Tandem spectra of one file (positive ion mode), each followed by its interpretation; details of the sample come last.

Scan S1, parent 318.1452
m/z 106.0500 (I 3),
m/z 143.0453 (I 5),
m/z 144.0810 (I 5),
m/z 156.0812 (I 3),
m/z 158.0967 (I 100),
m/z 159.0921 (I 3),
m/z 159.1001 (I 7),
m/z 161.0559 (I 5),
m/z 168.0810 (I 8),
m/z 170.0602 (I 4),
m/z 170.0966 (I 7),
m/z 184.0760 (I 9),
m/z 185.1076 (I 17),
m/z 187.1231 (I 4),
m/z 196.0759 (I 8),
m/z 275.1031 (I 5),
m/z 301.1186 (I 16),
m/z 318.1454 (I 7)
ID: Ion C16H20N3O4+, likely [M+H]+ of C16H19N3O4; structure open. tR 1.4 min.
Peak assignments: 318.1454 precursor | 301.1186 C16H17N2O4+ | 275.1031 C14H15N2O4+ | 196.0759 C13H10NO+ | 185.1076 C12H13N2+ | 184.0760 C12H10NO+ | 170.0966 C12H12N+ | 168.0810 C12H10N+ | 161.0559 C5H9N2O4+ | 158.0967 C11H12N+ | 144.0810 C10H10N+ | 143.0453 C5H7N2O3+
Chance of each structure for C16H19N3O4 [M+H]+: CC1NC(C(=O)NC(CO)C(=O)O)Cc2c1[nH]c1ccccc21 (in silico) 0.14 | other 0.86

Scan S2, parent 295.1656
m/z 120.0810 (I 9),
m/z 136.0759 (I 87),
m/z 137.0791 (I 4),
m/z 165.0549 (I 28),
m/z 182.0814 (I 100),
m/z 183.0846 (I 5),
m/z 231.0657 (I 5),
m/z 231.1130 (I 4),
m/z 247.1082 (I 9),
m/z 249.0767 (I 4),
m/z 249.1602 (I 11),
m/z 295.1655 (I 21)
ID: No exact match. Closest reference: Gly-Tyr, NCC(=O)NC(Cc1ccc(O)cc1)C(=O)O ([M+H]+ 239.1026), shifted by +56.0626 (+C4H8). 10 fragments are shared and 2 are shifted. Ion C15H23N2O4+, neutral C15H22N2O4. The link is tentative. tR 1.9 min.
Peak assignments: 295.1655 precursor | 249.1602 C14H21N2O2+ | 182.0814 C9H12NO3+ | 165.0549 C9H9O3+ | 136.0759 C8H10NO+ | 120.0810 C8H10N+

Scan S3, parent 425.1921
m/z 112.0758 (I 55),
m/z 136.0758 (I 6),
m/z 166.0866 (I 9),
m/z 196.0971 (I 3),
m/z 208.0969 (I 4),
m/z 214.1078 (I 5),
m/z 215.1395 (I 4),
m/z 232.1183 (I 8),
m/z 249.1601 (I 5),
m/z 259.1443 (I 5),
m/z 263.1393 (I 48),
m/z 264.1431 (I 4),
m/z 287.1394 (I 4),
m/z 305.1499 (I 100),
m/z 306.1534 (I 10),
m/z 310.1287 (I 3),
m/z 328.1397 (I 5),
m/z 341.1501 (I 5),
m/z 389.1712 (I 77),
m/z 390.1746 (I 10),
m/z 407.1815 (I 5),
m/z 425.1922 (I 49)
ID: Ion C20H29N2O8+, likely [M+H]+ of C20H28N2O8; structure open. Likely class: Carboxylic acids and derivatives. tR 1.9 min.
Peak assignments: 425.1922 precursor | 407.1815 C20H27N2O7+ | 389.1712 C20H25N2O6+ | 341.1501 C19H21N2O4+ | 328.1397 C15H22NO7+ | 305.1499 C16H21N2O4+ | 263.1393 C14H19N2O3+ | 259.1443 C15H19N2O2+ | 249.1601 C14H21N2O2+ | 232.1183 C10H18NO5+ | 214.1078 C10H16NO4+ | 208.0969 C11H14NO3+ | 166.0866 C9H12NO2+ | 136.0758 C8H10NO+ | 112.0758 C6H10NO+

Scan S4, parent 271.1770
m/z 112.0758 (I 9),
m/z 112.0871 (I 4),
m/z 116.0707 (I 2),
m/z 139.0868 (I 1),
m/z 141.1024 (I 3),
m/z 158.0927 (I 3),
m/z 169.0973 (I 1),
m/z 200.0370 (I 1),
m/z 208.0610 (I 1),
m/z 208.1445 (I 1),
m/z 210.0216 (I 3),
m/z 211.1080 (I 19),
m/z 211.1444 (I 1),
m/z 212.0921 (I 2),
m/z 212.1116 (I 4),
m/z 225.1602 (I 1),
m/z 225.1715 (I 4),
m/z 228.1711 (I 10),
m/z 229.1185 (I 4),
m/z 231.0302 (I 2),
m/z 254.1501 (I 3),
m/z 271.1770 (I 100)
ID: C12H23N4O3+ fits the precursor and fragments; [M+H]+ of C12H22N4O3. Structure not assigned. tR 1.4 min.
Peak assignments: 271.1770 precursor | 254.1501 C12H20N3O3+ | 228.1711 C11H22N3O2+ | 225.1715 C11H21N4O+ | 211.1444 C11H19N2O2+ | 211.1080 C10H15N2O3+ | 208.1445 C11H18N3O+ | 169.0973 C8H13N2O2+ | 158.0927 C6H12N3O2+ | 141.1024 C7H13N2O+ | 139.0868 C7H11N2O+ | 116.0707 C5H10NO2+ | 112.0871 C5H10N3+ | 112.0758 C6H10NO+

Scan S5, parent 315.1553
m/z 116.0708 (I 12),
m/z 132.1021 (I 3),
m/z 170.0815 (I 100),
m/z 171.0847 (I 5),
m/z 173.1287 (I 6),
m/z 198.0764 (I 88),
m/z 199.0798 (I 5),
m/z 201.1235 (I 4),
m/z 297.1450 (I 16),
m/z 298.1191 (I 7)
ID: Ion C14H23N2O6+, likely [M+H]+ of C14H22N2O6; structure open. tR 2.1 min.
Peak assignments: 297.1450 C14H21N2O5+ | 198.0764 C9H12NO4+ | 173.1287 C8H17N2O2+ | 170.0815 C8H12NO3+ | 116.0708 C5H10NO2+
Chance of each structure for C14H22N2O6 [M+H]+: CC(C)C(NC(=O)C1CCCN1C(=O)CCC(=O)O)C(=O)O (in silico) 0.21 | other 0.79

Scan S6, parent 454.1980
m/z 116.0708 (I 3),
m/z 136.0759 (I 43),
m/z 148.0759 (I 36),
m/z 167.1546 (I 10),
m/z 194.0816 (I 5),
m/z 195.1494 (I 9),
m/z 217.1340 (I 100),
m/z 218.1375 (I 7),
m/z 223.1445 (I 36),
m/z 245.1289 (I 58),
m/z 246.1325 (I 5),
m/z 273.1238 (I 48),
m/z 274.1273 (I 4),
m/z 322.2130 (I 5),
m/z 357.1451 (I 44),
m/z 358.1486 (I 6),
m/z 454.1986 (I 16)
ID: Ion C24H28N3O6+, likely [M+H]+ of C24H27N3O6; structure open. Likely class: Carboxylic acids and derivatives. tR 2.1 min.
Peak assignments: 454.1986 precursor | 357.1451 C19H21N2O5+ | 273.1238 C15H17N2O3+ | 245.1289 C14H17N2O2+ | 223.1445 C12H19N2O2+ | 217.1340 C13H17N2O+ | 195.1494 C11H19N2O+ | 194.0816 C10H12NO3+ | 167.1546 C10H19N2+ | 148.0759 C9H10NO+ | 136.0759 C8H10NO+

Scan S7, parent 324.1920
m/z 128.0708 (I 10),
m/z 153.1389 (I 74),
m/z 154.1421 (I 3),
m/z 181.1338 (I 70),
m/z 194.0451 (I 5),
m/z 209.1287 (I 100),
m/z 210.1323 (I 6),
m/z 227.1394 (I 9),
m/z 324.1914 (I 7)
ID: Ion C16H26N3O4+, likely [M+H]+ of C16H25N3O4; structure open. tR 2.0 min.
Peak assignments: 324.1914 precursor | 227.1394 C11H19N2O3+ | 209.1287 C11H17N2O2+ | 194.0451 C9H8NO4+ | 181.1338 C10H17N2O+ | 153.1389 C9H17N2+ | 128.0708 C6H10NO2+

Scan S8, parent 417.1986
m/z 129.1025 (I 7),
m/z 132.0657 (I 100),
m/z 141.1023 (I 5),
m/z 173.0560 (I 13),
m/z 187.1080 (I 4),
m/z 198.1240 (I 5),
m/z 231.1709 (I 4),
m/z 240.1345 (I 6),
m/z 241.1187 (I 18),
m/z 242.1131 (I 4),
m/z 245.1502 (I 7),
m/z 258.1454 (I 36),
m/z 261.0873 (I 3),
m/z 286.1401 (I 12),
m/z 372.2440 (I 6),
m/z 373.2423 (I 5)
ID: Ion C17H29N4O8+, likely [M+H]+ of C17H28N4O8; structure open. tR 1.1 min.
Peak assignments: 286.1401 C12H20N3O5+ | 258.1454 C11H20N3O4+ | 245.1502 C11H21N2O4+ | 242.1131 C10H16N3O4+ | 241.1187 C11H17N2O4+ | 240.1345 C11H18N3O3+ | 231.1709 C11H23N2O3+ | 198.1240 C9H16N3O2+ | 173.0560 C6H9N2O4+ | 141.1023 C7H13N2O+ | 132.0657 C5H10NO3+ | 129.1025 C6H13N2O+
Chance of each structure for C17H28N4O8 [M+H]+: CCC(C)C(NC(=O)C(CC(=O)O)NC(=O)CN)C(=O)N1CC(O)CC1C(=O)O (in silico) 0.15 | other 0.85

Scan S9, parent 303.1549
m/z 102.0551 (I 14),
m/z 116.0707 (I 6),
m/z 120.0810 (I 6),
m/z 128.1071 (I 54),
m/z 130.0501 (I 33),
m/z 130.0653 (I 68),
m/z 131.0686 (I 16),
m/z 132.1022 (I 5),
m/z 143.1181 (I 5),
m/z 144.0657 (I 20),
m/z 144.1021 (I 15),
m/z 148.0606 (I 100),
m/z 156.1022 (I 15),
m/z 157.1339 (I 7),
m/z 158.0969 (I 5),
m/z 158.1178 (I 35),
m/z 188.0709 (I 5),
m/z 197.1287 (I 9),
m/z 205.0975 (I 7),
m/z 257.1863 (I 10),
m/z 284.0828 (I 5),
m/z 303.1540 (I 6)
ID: Ion C13H23N2O6+, likely [M+H]+ of C13H22N2O6; structure open. tR 2.0 min.
Peak assignments: 303.1540 precursor | 205.0975 C11H13N2O2+ | 197.1287 C10H17N2O2+ | 188.0709 C11H10NO2+ | 158.1178 C8H16NO2+ | 158.0969 C11H12N+ | 157.1339 C8H17N2O+ | 156.1022 C8H14NO2+ | 148.0606 C5H10NO4+ | 144.1021 C7H14NO2+ | 144.0657 C6H10NO3+ | 143.1181 C7H15N2O+ | 132.1022 C6H14NO2+ | 130.0653 C9H8N+ | 130.0501 C5H8NO3+ | 128.1071 C7H14NO+ | 120.0810 C8H10N+ | 116.0707 C5H10NO2+ | 102.0551 C4H8NO2+
Chance of each structure for C13H22N2O6 [M+H]+: CC(=O)NC(CC(C)C)C(=O)NC(CCC(=O)O)C(=O)O (in silico) 0.10 | CCC(C)C(NC(C)=O)C(=O)NC(CCC(=O)O)C(=O)O (in silico) 0.03 | other 0.87

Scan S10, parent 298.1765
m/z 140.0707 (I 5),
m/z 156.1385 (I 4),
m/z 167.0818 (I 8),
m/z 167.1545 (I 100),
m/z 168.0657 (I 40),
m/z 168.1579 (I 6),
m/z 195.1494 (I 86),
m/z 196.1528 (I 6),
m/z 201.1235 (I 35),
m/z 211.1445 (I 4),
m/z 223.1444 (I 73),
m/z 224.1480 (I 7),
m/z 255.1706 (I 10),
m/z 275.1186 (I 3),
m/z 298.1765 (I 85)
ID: Tentative composition C14H24N3O4+. tR 1.5 min.
Peak assignments: 298.1765 precursor | 255.1706 C13H23N2O3+ | 223.1444 C12H19N2O2+ | 201.1235 C9H17N2O3+ | 195.1494 C11H19N2O+ | 168.0657 C8H10NO3+ | 167.1545 C10H19N2+ | 167.0818 C8H11N2O2+ | 140.0707 C7H10NO2+

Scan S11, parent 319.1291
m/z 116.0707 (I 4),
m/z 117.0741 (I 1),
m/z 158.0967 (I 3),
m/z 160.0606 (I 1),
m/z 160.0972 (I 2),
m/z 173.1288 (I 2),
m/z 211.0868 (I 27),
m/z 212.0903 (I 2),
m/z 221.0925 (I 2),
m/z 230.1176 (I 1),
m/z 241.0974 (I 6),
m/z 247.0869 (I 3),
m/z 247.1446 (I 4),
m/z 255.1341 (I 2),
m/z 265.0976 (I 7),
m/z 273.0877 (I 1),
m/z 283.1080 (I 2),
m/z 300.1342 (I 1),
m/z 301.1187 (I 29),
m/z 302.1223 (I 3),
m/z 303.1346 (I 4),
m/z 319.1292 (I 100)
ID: Tentative composition C16H19N2O5+. tR 1.5 min.
Peak assignments: 319.1292 precursor | 301.1187 C16H17N2O4+ | 283.1080 C16H15N2O3+ | 265.0976 C16H13N2O2+ | 247.1446 C14H19N2O2+ | 247.0869 C16H11N2O+ | 241.0974 C14H13N2O2+ | 230.1176 C14H16NO2+ | 221.0925 C11H13N2O3+ | 211.0868 C13H11N2O+ | 160.0972 C7H14NO3+ | 160.0606 C6H10NO4+ | 158.0967 C11H12N+ | 116.0707 C5H10NO2+

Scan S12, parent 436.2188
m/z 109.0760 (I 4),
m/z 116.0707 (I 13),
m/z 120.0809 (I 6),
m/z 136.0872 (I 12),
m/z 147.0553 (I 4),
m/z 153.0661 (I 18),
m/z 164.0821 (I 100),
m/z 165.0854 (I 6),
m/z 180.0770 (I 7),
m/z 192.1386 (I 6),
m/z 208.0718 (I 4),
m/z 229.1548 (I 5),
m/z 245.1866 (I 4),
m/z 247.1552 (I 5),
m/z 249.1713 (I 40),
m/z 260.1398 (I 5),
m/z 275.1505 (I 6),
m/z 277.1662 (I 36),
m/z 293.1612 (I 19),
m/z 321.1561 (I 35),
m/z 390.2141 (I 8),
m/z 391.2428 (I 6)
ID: Ion C20H30N5O6+, likely [M+H]+ of C20H29N5O6; structure open. tR 1.5 min.
Peak assignments: 390.2141 C19H28N5O4+ | 321.1561 C15H21N4O4+ | 293.1612 C14H21N4O3+ | 277.1662 C14H21N4O2+ | 275.1505 C14H19N4O2+ | 260.1398 C14H18N3O2+ | 249.1713 C13H21N4O+ | 229.1548 C11H21N2O3+ | 208.0718 C9H10N3O3+ | 192.1386 C12H18NO+ | 180.0770 C8H10N3O2+ | 164.0821 C8H10N3O+ | 153.0661 C7H9N2O2+ | 147.0553 C8H7N2O+ | 136.0872 C7H10N3+ | 120.0809 C8H10N+ | 116.0707 C5H10NO2+ | 109.0760 C6H9N2+

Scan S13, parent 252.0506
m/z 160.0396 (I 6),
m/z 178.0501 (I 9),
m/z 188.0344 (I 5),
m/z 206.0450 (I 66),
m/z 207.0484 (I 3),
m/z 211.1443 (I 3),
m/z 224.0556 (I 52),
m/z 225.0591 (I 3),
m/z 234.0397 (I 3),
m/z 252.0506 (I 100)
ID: Ion C11H10NO6+, likely [M+H]+ of C11H9NO6; structure open. tR 2.0 min.
Peak assignments: 252.0506 precursor | 234.0397 C11H8NO5+ | 224.0556 C10H10NO5+ | 206.0450 C10H8NO4+ | 188.0344 C10H6NO3+ | 178.0501 C9H8NO3+ | 160.0396 C9H6NO2+
Chance of each structure for C11H9NO6 [M+H]+: O=C(O)c1cc(C(=O)O)c2c(n1)C(O)C(O)C=C2 (in silico) 0.13 | other 0.87

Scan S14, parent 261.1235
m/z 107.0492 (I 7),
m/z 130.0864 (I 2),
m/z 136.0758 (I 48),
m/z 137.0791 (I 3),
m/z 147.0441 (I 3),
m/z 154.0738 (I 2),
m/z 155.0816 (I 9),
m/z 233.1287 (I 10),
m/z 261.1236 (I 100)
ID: [M+H]+ of C14H16N2O3. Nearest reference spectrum cyclo(tyrosyl-prolyl), c1(O)ccc(CC2N=C(O)C3CCCN3C2=O)cc1; the fit is partial, so an isomer is as likely. tR 1.6 min.
Peak assignments: 261.1236 precursor | 233.1287 C13H17N2O2+ | 155.0816 C7H11N2O2+ | 147.0441 C9H7O2+ | 136.0758 C8H10NO+ | 107.0492 C7H7O+

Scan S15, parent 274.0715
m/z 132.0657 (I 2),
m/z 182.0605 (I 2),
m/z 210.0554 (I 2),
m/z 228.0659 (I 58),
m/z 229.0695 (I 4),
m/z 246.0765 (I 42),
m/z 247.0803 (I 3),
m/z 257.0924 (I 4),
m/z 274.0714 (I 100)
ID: Ion C14H12NO5+, likely [M+H]+ of C14H11NO5; structure open. tR 2.0 min.
Peak assignments: 274.0714 precursor | 246.0765 C13H12NO4+ | 228.0659 C13H10NO3+

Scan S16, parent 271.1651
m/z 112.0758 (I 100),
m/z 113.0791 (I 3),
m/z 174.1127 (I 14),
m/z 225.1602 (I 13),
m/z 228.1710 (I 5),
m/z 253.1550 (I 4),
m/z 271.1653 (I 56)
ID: Ion C13H23N2O4+, likely [M+H]+ of C13H22N2O4; structure open. tR 1.5 min.
Peak assignments: 271.1653 precursor | 253.1550 C13H21N2O3+ | 225.1602 C12H21N2O2+ | 174.1127 C8H16NO3+ | 112.0758 C6H10NO+

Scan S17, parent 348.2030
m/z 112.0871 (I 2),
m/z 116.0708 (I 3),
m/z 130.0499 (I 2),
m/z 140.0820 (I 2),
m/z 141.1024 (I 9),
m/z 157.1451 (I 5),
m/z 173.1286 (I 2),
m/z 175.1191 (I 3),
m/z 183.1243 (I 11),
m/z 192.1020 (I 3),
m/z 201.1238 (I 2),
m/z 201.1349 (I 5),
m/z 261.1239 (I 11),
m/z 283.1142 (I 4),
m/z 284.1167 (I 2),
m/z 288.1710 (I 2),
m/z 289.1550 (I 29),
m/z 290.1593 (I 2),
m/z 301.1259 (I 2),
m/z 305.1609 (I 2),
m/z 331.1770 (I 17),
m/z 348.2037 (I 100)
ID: Formula only (level 4): C17H25N5O3, [M+H]+. tR 1.5 min.
Peak assignments: 348.2037 precursor | 331.1770 C17H23N4O3+ | 305.1609 C15H21N4O3+ | 289.1550 C16H21N2O3+ | 288.1710 C16H22N3O2+ | 261.1239 C14H17N2O3+ | 201.1349 C8H17N4O2+ | 201.1238 C9H17N2O3+ | 192.1020 C11H14NO2+ | 183.1243 C8H15N4O+ | 175.1191 C6H15N4O2+ | 173.1286 C8H17N2O2+ | 157.1451 C7H17N4+ | 141.1024 C7H13N2O+ | 140.0820 C6H10N3O+ | 130.0499 C5H8NO3+ | 116.0708 C5H10NO2+ | 112.0871 C5H10N3+

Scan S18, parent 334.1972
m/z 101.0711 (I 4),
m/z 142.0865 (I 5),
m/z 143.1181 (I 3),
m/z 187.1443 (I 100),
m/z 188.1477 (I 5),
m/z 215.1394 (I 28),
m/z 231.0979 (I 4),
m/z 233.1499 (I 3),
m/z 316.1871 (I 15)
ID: Ion C14H28N3O6+, likely [M+H]+ of C14H27N3O6; structure open. Likely class: Polypeptides. tR 1.6 min.
Peak assignments: 316.1871 C14H26N3O5+ | 231.0979 C9H15N2O5+ | 215.1394 C10H19N2O3+ | 187.1443 C9H19N2O2+ | 142.0865 C7H12NO2+
Chance of each structure for C14H27N3O6 [M+H]+: Thr-Leu-Thr, CC(C)CC(NC(=O)C(N)C(C)O)C(=O)NC(C(=O)O)C(C)O 0.19 | Thr-Ile-Thr, CCC(C)C(NC(=O)C(N)C(C)O)C(=O)NC(C(=O)O)C(C)O 0.11 | other 0.70

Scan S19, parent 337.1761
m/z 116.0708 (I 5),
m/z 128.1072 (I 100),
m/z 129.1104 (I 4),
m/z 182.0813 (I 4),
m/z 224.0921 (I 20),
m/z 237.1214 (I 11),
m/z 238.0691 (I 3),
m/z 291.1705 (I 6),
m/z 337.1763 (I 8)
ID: Ion C17H25N2O5+, likely [M+H]+ of C17H24N2O5; structure open. tR 2.0 min.
Peak assignments: 337.1763 precursor | 291.1705 C16H23N2O3+ | 224.0921 C11H14NO4+ | 128.1072 C7H14NO+ | 116.0708 C5H10NO2+

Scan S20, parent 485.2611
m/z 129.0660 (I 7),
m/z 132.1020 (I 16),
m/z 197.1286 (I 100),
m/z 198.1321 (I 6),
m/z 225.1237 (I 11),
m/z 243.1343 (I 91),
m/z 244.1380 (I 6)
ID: Ion formula C22H37N4O8+; adduct and structure open. tR 2.0 min.
Peak assignments: 243.1343 C11H19N2O4+ | 225.1237 C11H17N2O3+ | 197.1286 C10H17N2O2+ | 132.1020 C6H14NO2+ | 129.0660 C5H9N2O2+

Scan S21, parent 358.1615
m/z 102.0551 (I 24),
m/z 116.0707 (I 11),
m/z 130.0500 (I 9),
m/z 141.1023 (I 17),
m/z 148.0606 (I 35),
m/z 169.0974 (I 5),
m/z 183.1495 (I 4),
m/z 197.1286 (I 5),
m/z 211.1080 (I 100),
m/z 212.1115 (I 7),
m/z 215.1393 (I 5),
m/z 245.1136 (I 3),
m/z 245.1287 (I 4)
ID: Tentative composition C15H24N3O7+. tR 1.6 min.
Peak assignments: 215.1393 C10H19N2O3+ | 211.1080 C10H15N2O3+ | 197.1286 C10H17N2O2+ | 183.1495 C10H19N2O+ | 169.0974 C8H13N2O2+ | 148.0606 C5H10NO4+ | 141.1023 C7H13N2O+ | 130.0500 C5H8NO3+ | 116.0707 C5H10NO2+ | 102.0551 C4H8NO2+

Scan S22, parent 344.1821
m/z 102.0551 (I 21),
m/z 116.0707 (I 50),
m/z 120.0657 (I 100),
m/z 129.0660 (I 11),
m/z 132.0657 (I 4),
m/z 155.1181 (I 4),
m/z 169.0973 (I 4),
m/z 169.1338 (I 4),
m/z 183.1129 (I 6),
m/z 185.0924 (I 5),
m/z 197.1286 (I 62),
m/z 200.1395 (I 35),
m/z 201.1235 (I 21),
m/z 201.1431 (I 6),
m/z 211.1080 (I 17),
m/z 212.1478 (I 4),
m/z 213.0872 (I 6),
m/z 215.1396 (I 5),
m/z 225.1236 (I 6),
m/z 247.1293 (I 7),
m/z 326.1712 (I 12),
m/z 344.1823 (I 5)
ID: Ion C15H26N3O6+, likely [M+H]+ of C15H25N3O6; structure open. tR 1.6 min.
Peak assignments: 344.1823 precursor | 326.1712 C15H24N3O5+ | 247.1293 C10H19N2O5+ | 225.1236 C11H17N2O3+ | 215.1396 C10H19N2O3+ | 213.0872 C9H13N2O4+ | 211.1080 C10H15N2O3+ | 201.1235 C9H17N2O3+ | 200.1395 C9H18N3O2+ | 197.1286 C10H17N2O2+ | 185.0924 C8H13N2O3+ | 183.1129 C9H15N2O2+ | 169.0973 C8H13N2O2+ | 155.1181 C8H15N2O+ | 132.0657 C5H10NO3+ | 129.0660 C5H9N2O2+ | 120.0657 C4H10NO3+ | 116.0707 C5H10NO2+ | 102.0551 C4H8NO2+

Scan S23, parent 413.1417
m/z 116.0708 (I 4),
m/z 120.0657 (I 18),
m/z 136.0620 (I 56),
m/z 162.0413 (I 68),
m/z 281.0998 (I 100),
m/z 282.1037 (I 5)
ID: C15H20N6O8, [M+H]+: N6-Threonylcarbamoyladenosine or an isomer (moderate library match). CC(O)C(NC(=O)Nc1ncnc2c1ncn2C1OC(CO)C(O)C1O)C(=O)O. tR 1.8 min.
Peak assignments: 281.0998 C10H13N6O4+ | 162.0413 C6H4N5O+ | 136.0620 C5H6N5+ | 120.0657 C4H10NO3+

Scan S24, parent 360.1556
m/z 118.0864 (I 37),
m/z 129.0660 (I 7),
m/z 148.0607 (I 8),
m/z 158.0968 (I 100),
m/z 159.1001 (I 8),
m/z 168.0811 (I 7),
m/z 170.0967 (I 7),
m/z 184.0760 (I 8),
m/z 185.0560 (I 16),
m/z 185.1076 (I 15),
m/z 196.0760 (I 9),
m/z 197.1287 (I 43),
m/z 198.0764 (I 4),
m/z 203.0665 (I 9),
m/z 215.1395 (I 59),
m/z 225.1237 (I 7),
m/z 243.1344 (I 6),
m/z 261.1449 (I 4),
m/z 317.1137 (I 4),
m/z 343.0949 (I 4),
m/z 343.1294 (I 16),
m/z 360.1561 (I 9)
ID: Ion C18H22N3O5+, likely [M+H]+ of C18H21N3O5; structure open. tR 2.0 min.
Peak assignments: 360.1561 precursor | 343.1294 C18H19N2O5+ | 317.1137 C16H17N2O5+ | 225.1237 C11H17N2O3+ | 203.0665 C7H11N2O5+ | 198.0764 C9H12NO4+ | 197.1287 C10H17N2O2+ | 196.0760 C13H10NO+ | 185.1076 C12H13N2+ | 185.0560 C7H9N2O4+ | 184.0760 C12H10NO+ | 170.0967 C12H12N+ | 168.0811 C12H10N+ | 158.0968 C11H12N+ | 148.0607 C5H10NO4+ | 129.0660 C5H9N2O2+ | 118.0864 C5H12NO2+
Chance of each structure for C18H21N3O5 [M+H]+: CC1NC(C(=O)NC(CCC(=O)O)C(=O)O)Cc2c1[nH]c1ccccc21 (in silico) 0.17 | other 0.83

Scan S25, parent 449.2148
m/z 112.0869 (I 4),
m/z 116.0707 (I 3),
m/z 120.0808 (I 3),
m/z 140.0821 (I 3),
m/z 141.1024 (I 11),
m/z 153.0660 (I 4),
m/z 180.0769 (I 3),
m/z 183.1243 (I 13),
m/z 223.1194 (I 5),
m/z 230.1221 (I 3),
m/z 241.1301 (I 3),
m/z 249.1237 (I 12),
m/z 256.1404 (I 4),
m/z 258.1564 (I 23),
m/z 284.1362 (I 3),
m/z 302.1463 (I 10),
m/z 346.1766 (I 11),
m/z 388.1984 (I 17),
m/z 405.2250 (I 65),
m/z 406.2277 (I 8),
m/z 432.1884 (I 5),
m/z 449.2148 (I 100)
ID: Ion C20H29N6O6+, likely [M+H]+ of C20H28N6O6; structure open. tR 1.7 min.
Peak assignments: 449.2148 precursor | 432.1884 C20H26N5O6+ | 405.2250 C19H29N6O4+ | 388.1984 C19H26N5O4+ | 346.1766 C18H24N3O4+ | 302.1463 C11H20N5O5+ | 284.1362 C11H18N5O4+ | 258.1564 C10H20N5O3+ | 256.1404 C10H18N5O3+ | 249.1237 C13H17N2O3+ | 241.1301 C10H17N4O3+ | 223.1194 C10H15N4O2+ | 183.1243 C8H15N4O+ | 180.0769 C8H10N3O2+ | 153.0660 C7H9N2O2+ | 141.1024 C7H13N2O+ | 140.0821 C6H10N3O+ | 120.0808 C8H10N+ | 116.0707 C5H10NO2+ | 112.0869 C5H10N3+

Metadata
Sample origin: Chitinophaga sp. OK723
Acquired on: Q Exactive
Preparation in this study: Culture supernatant dried, extracted with methanol:water 1:1; reverse phase C18 LC-MS/MS on Q Exactive, positive electrospray ionization.
Extract: methanol-water (1:1)
Strain: Chitinophaga sp. OK723
Material: culture supernatant
Medium: R2A
Method: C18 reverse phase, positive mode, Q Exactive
Title: Populus trees 153 microbial isolates
